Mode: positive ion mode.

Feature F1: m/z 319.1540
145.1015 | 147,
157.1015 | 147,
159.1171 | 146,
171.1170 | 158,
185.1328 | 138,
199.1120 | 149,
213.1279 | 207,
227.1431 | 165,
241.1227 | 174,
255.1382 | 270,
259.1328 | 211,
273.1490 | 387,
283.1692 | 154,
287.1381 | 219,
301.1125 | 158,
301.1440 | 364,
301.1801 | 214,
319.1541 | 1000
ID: Ion formula C18H23O5+; adduct and structure open. It comes off at 6.5 min.
Assigned peaks: 319.1541 C18H23O5+ (precursor) | 301.1440 C18H21O4+ (loss of H2O) | 273.1490 C17H21O3+ (loss of CH2O2) | 259.1328 C16H19O3+ (loss of C2H4O2) | 255.1382 C17H19O2+ (loss of CH2O2 + H2O) | 241.1227 C16H17O2+ (loss of C2H6O3) | 227.1431 C16H19O+ (loss of C2H4O4) | 213.1279 C15H17O+ (loss of C3H6O4) | 199.1120 C14H15O+ (loss of C4H8O4) | 185.1328 C14H17+ (loss of C4H6O5) | 171.1170 C13H15+ (loss of C5H8O5) | 159.1171 C12H15+ (loss of C6H8O5) | 157.1015 C12H13+ (loss of C6H10O5) | 145.1015 C11H13+ (loss of C7H10O5)

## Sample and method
Source given for the study: environmental samples
MS platform: Q-Exactive
Preparation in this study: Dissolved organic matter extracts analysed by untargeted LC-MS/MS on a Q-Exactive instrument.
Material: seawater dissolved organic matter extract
Method: Q-Exactive LC-MS/MS
Project: DOM Scripps Pier - 02162016
